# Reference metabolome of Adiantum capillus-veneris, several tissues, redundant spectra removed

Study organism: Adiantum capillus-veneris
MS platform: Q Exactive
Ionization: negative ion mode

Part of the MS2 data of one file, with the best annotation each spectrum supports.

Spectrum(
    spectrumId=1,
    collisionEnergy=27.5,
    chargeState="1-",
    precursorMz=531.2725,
    peaks=[(303.2329,100,"C20H31O2-"),(531.2725,30,"C26H44O9P- (precursor)"),(152.9959,19,"C3H6O5P-"),(78.9591,16,"O3P-"),(59.0138,10,"C2H3O2-"),(304.2354,7),(259.2426,6),(245.0432,4,"C6H14O8P-")]
)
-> Fragments are those of a lysophosphatidylglycerol. Mass fits LPG 20:4, C26H45O9P, as [M-H]-. Double-bond position and branching are not determined.

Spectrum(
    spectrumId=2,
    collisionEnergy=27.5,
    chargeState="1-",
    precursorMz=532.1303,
    peaks=[(61.9883,100),(161.0245,20,"C9H5O3-"),(221.0818,18,"C12H13O4-"),(59.0138,12,"C2H3O2-"),(73.0294,10,"C3H5O2-"),(189.0194,9),(71.0138,7,"C3H3O2-"),(101.0245,7,"C4H5O3-"),(121.0298,4,"C7H5O2-")]
)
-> Level 4: C21H26NO15-.

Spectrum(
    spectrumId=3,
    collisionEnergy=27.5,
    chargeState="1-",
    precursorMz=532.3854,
    peaks=[(59.0138,100,"C2H3O2-"),(255.2329,53,"C16H31O2-"),(431.3012,41,"C23H43O7-"),(83.0139,13,"C4H3O2-"),(175.0611,13,"C7H11O5-"),(157.0506,9,"C7H9O4-"),(413.2908,7,"C23H41O6-"),(473.3119,7,"C25H45O8- (C3H9N lost)"),(101.0246,4),(432.3022,4)]
)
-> Formula C26H51NO6 ([M+CH3COO]-), rings plus double bonds: 2. No structure assigned.

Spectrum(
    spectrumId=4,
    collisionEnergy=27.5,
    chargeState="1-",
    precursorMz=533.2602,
    peaks=[(489.2704,100,"C24H41O10- (CO2 lost)"),(59.0138,58,"C2H3O2-"),(447.2597,39,"C22H39O9- (C3H2O3 lost)"),(285.2069,29,"C16H29O4-"),(71.0138,20,"C3H3O2-"),(135.0450,17,"C8H7O2-"),(371.2451,14,"C20H35O6-"),(61.9883,12),(101.0244,12,"C4H5O3-"),(429.2475,11),(311.2233,9,"C18H31O4-"),(85.0294,8,"C4H5O2-"),(490.2740,8),(73.0294,7,"C3H5O2-"),(87.0087,6,"C3H3O3-"),(150.0553,6),(148.0398,6),(204.0662,5),(113.0243,5,"C5H5O3-"),(96.9600,4),(370.1783,3),(58.0059,3)]
)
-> The ion is C25H41O12-.

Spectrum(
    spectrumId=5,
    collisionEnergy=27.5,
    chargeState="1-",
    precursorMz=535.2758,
    peaks=[(59.0138,100,"C2H3O2-"),(415.2335,20),(71.0138,17,"C3H3O2-"),(89.0244,14,"C3H5O3-"),(101.0244,14,"C4H5O3-"),(433.2455,11),(113.0246,10,"C5H5O3-"),(397.2236,7),(85.0294,7,"C4H5O2-"),(161.0454,6,"C6H9O5-"),(119.0350,4),(299.1865,4),(535.2745,4,"C25H43O12- (precursor)"),(343.1184,4),(73.0294,4,"C3H5O2-"),(315.1810,3),(179.0557,3)]
)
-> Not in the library, but it fragments like Geranyl 6-O-alpha-L-arabinofuranosyl-beta-D-glucopyranoside (CC(C)=CCCC(C)=CCOC1OC(COC2OC(CO)C(O)C2O)C(O)C(O)C1O) offset by +88.0524 = +C4H8O2. (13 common, 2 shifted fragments) Likely C25H44O12, observed as [M-H]-. The link is tentative.

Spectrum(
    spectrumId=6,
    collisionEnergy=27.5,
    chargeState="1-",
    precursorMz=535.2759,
    peaks=[(59.0138,100,"C2H3O2-"),(61.9883,47),(491.2863,25,"C24H43O10- (CO2 lost)"),(331.1917,13),(71.0138,12,"C3H3O2-"),(449.2758,11,"C22H41O9- (C3H2O3 lost)"),(136.0532,8),(287.2238,7,"C16H31O4-"),(73.0294,7,"C3H5O2-"),(101.0247,5,"C4H5O3-"),(85.0294,4,"C4H5O2-"),(431.2650,4,"C22H39O8-"),(69.9558,4),(89.0245,4)]
)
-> The ion is C25H43O12-.

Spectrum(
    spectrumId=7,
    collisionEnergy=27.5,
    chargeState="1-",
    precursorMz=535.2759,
    peaks=[(59.0138,100,"C2H3O2-"),(89.0244,32,"C3H5O3-"),(71.0138,25,"C3H3O2-"),(113.0245,21,"C5H5O3-"),(101.0245,21,"C4H5O3-"),(179.0559,18,"C6H11O6-"),(119.0351,12,"C4H7O4-"),(415.2332,11),(161.0457,9,"C6H9O5-"),(332.1507,9),(85.0296,9,"C4H5O2-"),(433.2430,8),(73.0293,6,"C3H5O2-"),(289.1448,5,"C17H21O4-"),(143.0351,5,"C6H7O4-"),(176.0483,4),(131.0353,3)]
)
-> C25H43O12-; most likely C25H44O12 as [M-H]-. No structure assigned.

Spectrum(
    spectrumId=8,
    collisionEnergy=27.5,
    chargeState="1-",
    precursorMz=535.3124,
    peaks=[(535.3123,100,"C26H47O11- (precursor)"),(59.0138,19,"C2H3O2-"),(373.2598,10,"C20H37O6-"),(71.0138,9,"C3H3O2-"),(355.2488,6,"C20H35O5-"),(73.0295,5,"C3H5O2-"),(89.0245,5,"C3H5O3-"),(101.0246,5,"C4H5O3-"),(85.0295,3,"C4H5O2-"),(113.0245,3,"C5H5O3-"),(245.1759,2,"C13H25O4-"),(119.0349,2,"C4H7O4-"),(343.2490,1,"C19H35O5-"),(83.0139,1,"C4H3O2-"),(71.0501,1,"C4H7O-"),(97.0658,1,"C6H9O-"),(57.0344,1,"C3H5O-"),(475.2878,1),(61.9883,1),(171.1027,1,"C9H15O3-"),(95.0137,1,"C5H3O2-"),(227.1657,1,"C13H23O3-")]
)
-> The ion is C26H47O11-.

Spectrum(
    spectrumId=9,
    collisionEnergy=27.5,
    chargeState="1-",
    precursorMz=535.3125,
    peaks=[(535.3120,100,"C26H47O11- (precursor)"),(59.0138,50,"C2H3O2-"),(71.0138,12,"C3H3O2-"),(101.0244,10,"C4H5O3-"),(113.0245,6,"C5H5O3-"),(85.0295,6,"C4H5O2-"),(89.0245,6,"C3H5O3-"),(73.0295,4,"C3H5O2-"),(475.2906,3),(457.2803,3),(61.9881,2),(83.0138,2),(277.2169,2),(119.0345,2)]
)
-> C26H47O11-; most likely C26H48O11 as [M-H]-. No structure assigned.

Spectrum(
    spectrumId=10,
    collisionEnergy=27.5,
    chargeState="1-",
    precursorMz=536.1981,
    peaks=[(61.9883,100),(59.0138,32,"C2H3O2-"),(387.2034,5,"C19H31O8-"),(71.0138,4)]
)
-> The ion is best explained as C22H34NO14-.

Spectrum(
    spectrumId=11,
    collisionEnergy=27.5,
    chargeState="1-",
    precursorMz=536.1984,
    peaks=[(61.9883,100),(59.0138,46,"C2H3O2-"),(71.0138,5,"C3H3O2-"),(492.2902,5)]
)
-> Precursor ion composition C22H34NO14-; no structure assigned.

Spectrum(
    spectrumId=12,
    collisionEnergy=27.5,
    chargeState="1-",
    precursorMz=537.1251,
    peaks=[(195.0661,100,"C10H11O4-"),(136.0529,38,"C8H8O2-•"),(239.0560,35,"C11H11O6-"),(135.0300,32,"C4H7O5-"),(177.0556,19,"C10H9O3-"),(135.0454,16,"C8H7O2-"),(121.0295,13,"C7H5O2-"),(75.0088,7,"C2H3O3-"),(119.0502,5,"C8H7O-"),(297.1148,5,"C18H17O4-"),(151.0396,5,"C8H7O3-"),(134.0368,4),(327.1235,4),(162.0327,4),(419.3327,3),(240.0605,3),(151.0763,3)]
)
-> Best ion formula, uncertain: C24H25O14-.

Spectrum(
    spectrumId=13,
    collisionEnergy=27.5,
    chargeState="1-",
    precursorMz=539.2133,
    peaks=[(291.1601,100,"C17H23O4-"),(247.1701,49,"C16H23O2-"),(61.9883,48),(59.0138,28,"C2H3O2-"),(73.0295,11,"C3H5O2-"),(71.0138,9,"C3H3O2-"),(495.2229,8),(101.0247,7,"C4H5O3-"),(333.1703,6),(292.1642,5),(315.1594,4)]
)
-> The ion is C26H35O12-.

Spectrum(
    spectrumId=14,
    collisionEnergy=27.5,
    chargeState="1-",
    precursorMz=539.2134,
    peaks=[(291.1601,100,"C17H23O4-"),(59.0138,32,"C2H3O2-"),(71.0138,9,"C3H3O2-"),(101.0245,8,"C4H5O3-"),(73.0296,8,"C3H5O2-"),(247.1709,8,"C16H23O2-"),(333.1718,6,"C19H25O5-"),(317.2137,6,"C20H29O3-"),(292.1635,5),(495.2226,4),(229.1593,4),(83.0138,3),(135.0447,3)]
)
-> C26H35O12-; most likely C26H36O12 as [M-H]-. No structure assigned.

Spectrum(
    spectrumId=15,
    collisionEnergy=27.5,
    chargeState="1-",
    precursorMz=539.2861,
    peaks=[(59.0138,100,"C2H3O2-"),(539.2859,58,"C28H43O10- (precursor)"),(497.2756,36,"C26H41O9- (C2H2O lost)"),(479.2649,22,"C26H39O8- (C2H4O2 lost)"),(71.0138,15,"C3H3O2-"),(101.0244,10,"C4H5O3-"),(85.0295,8,"C4H5O2-"),(335.2230,8,"C20H31O4-"),(113.0246,8,"C5H5O3-"),(73.0295,5,"C3H5O2-"),(89.0245,4,"C3H5O3-"),(57.0345,4,"C3H5O-"),(83.0139,4)]
)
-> The ion is C28H43O10-.

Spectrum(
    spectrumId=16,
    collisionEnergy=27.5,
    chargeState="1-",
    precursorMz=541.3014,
    peaks=[(59.0138,100,"C2H3O2-"),(71.0138,23,"C3H3O2-"),(89.0244,20,"C3H5O3-"),(113.0245,19,"C5H5O3-"),(101.0244,15,"C4H5O3-"),(119.0350,9,"C4H7O4-"),(481.2806,8,"C26H41O8- (C2H4O2 lost)"),(85.0295,7,"C4H5O2-"),(73.0295,5,"C3H5O2-"),(179.0562,4,"C6H11O6-"),(161.0453,4,"C6H9O5-")]
)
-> C28H45O10-; most likely C28H46O10 as [M-H]-. No structure assigned.

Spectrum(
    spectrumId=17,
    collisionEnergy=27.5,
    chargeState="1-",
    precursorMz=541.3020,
    peaks=[(59.0138,100,"C2H3O2-"),(96.9601,14),(481.2808,12,"C26H41O8- (C2H4O2 lost)"),(71.0138,11,"C3H3O2-"),(113.0245,8,"C5H5O3-"),(499.2913,8,"C26H43O9- (C2H2O lost)"),(101.0244,6,"C4H5O3-"),(497.2047,6),(85.0296,5,"C4H5O2-"),(89.0244,5,"C3H5O3-"),(541.3036,3,"C28H45O10- (precursor)")]
)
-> The ion is C28H45O10-.

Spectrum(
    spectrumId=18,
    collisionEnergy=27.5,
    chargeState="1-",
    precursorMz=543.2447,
    peaks=[(59.0138,100,"C2H3O2-"),(499.2557,29,"C25H39O10- (CO2 lost)"),(71.0138,19,"C3H3O2-"),(101.0246,13,"C4H5O3-"),(89.0243,11,"C3H5O3-"),(113.0246,11,"C5H5O3-"),(73.0295,10,"C3H5O2-"),(483.2964,10),(61.9883,6),(85.0296,5,"C4H5O2-"),(501.3043,4),(119.0351,4),(83.0138,4),(161.0455,4),(457.2433,3)]
)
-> The ion is C26H39O12-.

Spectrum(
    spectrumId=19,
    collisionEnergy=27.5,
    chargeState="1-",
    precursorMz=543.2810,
    peaks=[(59.0138,100,"C2H3O2-"),(101.0244,6,"C4H5O3-"),(71.0138,6,"C3H3O2-"),(483.2979,5),(113.0244,4,"C5H5O3-"),(73.0293,3)]
)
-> Best ion formula, uncertain: C27H43O11-.

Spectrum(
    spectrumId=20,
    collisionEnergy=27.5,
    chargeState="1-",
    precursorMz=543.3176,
    peaks=[(59.0138,100,"C2H3O2-"),(71.0138,14,"C3H3O2-"),(113.0244,13,"C5H5O3-"),(483.2963,11,"C26H43O8- (C2H4O2 lost)"),(101.0244,9,"C4H5O3-"),(89.0244,8),(85.0295,6,"C4H5O2-"),(161.0453,5,"C6H9O5-"),(543.3167,5,"C28H47O10- (precursor)"),(501.3060,4),(119.0351,4),(73.0295,3,"C3H5O2-")]
)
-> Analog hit: Darutoside | CC1(C(O)CO)C=C2CCC3C(C)(C)C(OC4OC(CO)C(O)C(O)C4O)CCC3(C)C2CC1 | [M+HCOO]- | delta +14.0157 | +CH2. (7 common, 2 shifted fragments) Formula C27H46O8, [M+HCOO]-. Suggests one more CH2 (methylated form or homolog). The scaffold is a hypothesis.

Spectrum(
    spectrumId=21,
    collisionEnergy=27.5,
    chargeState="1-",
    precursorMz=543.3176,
    peaks=[(59.0138,100,"C2H3O2-"),(483.2962,8,"C26H43O8- (C2H4O2 lost)"),(71.0138,7,"C3H3O2-"),(113.0245,6,"C5H5O3-"),(101.0245,5,"C4H5O3-"),(85.0295,5,"C4H5O2-"),(501.3077,4)]
)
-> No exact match. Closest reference: Darutoside, CC1(C(O)CO)C=C2CCC3C(C)(C)C(OC4OC(CO)C(O)C(O)C4O)CCC3(C)C2CC1 ([M+HCOO]- 529.3018), shifted by +14.0157 (+CH2). (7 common, 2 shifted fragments) Formula C27H46O8, [M+HCOO]-. Probably one more CH2 (methylated form or homolog); the site is not known.

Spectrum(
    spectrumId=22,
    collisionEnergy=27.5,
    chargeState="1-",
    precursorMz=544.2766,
    peaks=[(61.9883,100),(59.0138,10,"C2H3O2-")]
)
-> Precursor ion composition C26H42NO11-; no structure assigned.

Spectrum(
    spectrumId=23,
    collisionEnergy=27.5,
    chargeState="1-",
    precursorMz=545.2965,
    peaks=[(59.0138,100,"C2H3O2-"),(101.0244,5,"C4H5O3-"),(89.0245,3),(71.0138,3)]
)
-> Best ion formula, uncertain: C27H45O11-.

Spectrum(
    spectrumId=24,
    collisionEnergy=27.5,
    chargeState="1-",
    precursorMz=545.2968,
    peaks=[(309.2070,100,"C18H29O4-"),(197.1182,74,"C11H17O3-"),(253.0928,52,"C9H17O8-"),(59.0138,37,"C2H3O2-"),(291.1967,28,"C18H27O3-"),(61.9883,23),(71.0138,17,"C3H3O2-"),(111.0816,16,"C7H11O-"),(89.0245,14,"C3H5O3-"),(101.0244,14,"C4H5O3-"),(211.1340,10,"C12H19O3-"),(113.0244,8,"C5H5O3-"),(263.2016,7,"C17H27O2-"),(161.0455,6,"C6H9O5-"),(199.1339,5,"C11H19O3-"),(73.0295,5,"C3H5O2-"),(169.1235,4,"C10H17O2-"),(310.2106,4),(85.0296,4,"C4H5O2-"),(119.0349,4,"C4H7O4-")]
)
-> The ion is C27H45O11-.

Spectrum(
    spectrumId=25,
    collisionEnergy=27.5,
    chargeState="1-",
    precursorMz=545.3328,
    peaks=[(59.0138,100,"C2H3O2-"),(485.3117,50,"C26H45O8- (C2H4O2 lost)"),(71.0138,15,"C3H3O2-"),(101.0245,13,"C4H5O3-"),(382.1771,10),(161.0455,9,"C6H9O5-"),(113.0244,8,"C5H5O3-"),(232.0854,7),(85.0296,7,"C4H5O2-"),(190.0748,6),(73.0295,5,"C3H5O2-"),(61.9883,4),(486.3166,4),(89.0244,3),(83.0140,3)]
)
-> The ion is C28H49O10-.
